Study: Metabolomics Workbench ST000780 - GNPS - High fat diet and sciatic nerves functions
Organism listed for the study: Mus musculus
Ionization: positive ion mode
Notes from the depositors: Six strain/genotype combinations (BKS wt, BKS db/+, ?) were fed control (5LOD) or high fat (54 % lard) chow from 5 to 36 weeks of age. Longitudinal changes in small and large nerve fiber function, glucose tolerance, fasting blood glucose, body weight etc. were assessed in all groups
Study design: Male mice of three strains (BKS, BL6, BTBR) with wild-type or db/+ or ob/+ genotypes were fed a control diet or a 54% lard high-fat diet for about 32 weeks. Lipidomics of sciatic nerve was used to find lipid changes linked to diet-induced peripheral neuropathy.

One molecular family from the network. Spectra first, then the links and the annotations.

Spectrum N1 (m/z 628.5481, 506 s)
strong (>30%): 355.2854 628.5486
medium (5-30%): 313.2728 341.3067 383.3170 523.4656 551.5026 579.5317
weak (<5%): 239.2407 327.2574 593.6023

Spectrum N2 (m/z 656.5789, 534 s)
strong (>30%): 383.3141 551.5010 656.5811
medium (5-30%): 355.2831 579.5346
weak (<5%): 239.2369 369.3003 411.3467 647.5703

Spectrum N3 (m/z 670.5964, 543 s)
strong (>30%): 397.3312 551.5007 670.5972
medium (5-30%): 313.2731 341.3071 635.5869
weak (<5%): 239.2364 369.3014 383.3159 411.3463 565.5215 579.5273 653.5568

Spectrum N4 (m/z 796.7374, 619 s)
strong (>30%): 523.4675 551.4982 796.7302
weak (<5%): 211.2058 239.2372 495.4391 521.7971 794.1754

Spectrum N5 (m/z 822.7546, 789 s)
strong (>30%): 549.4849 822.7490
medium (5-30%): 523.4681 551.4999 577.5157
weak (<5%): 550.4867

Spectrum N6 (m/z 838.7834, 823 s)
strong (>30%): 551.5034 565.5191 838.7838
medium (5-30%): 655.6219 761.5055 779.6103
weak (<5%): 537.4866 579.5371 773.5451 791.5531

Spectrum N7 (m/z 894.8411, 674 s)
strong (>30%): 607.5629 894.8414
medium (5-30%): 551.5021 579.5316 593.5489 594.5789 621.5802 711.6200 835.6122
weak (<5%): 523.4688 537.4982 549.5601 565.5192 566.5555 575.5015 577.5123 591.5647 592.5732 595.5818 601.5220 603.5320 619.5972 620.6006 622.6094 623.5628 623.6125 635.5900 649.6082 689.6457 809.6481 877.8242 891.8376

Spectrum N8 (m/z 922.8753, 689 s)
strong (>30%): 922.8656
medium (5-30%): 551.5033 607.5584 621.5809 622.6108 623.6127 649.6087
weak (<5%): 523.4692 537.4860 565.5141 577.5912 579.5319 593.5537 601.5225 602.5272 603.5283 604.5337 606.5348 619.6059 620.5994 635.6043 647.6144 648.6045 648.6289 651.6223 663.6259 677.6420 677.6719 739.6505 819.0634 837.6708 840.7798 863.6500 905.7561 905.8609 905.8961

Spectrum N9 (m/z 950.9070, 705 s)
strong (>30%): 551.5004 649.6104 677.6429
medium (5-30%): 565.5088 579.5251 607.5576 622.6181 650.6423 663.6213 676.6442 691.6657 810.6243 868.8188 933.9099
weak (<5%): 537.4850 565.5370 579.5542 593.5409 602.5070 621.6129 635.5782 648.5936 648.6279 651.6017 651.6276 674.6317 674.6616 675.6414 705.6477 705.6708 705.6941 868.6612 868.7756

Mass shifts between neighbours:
N3 - N2: 14.0176 (+CH2)
N4 - N3: 126.1410 (+C9H18)
N3 - N1: 42.0483 (+C3H6)
N6 - N3: 168.1870 (+C12H24)
N5 - N2: 166.1758 (+C12H22)
N9 - N2: 294.3282 (+C21H42)
N9 - N8: 28.0317 (+C2H4)
N8 - N7: 28.0342 (+C2H4)

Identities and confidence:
N3: Ion C40H80NO6+, likely [M+NH4]+ of C40H76O6; structure open. Confidence 0.95.
N2: Ion C39H78NO6+, likely [M+NH4]+ of C39H74O6; structure open.
N4: triacylglycerol; TG 46:0; C49H94O6; [M+NH4]+.
N1: Ion C37H74NO6+, likely [M+NH4]+ of C37H70O6; structure open. Class: Glycerolipids.
N6: triacylglycerol; TG 49:0; C52H100O6; [M+NH4]+. Only the total of carbons and double bonds is known.
N5: [M+NH4]+ of TG 48:1, C51H96O6 (rule-based lipid annotation). Sum composition; the individual chains are not resolved.
N9: triacylglycerol; TG 57:0; C60H116O6; [M+NH4]+.
N8: Formula only (level 4): ion C58H116NO6+; adduct uncertain.
N7: Level 3: TG 53:0 | C56H108O6 | [M+NH4]+.
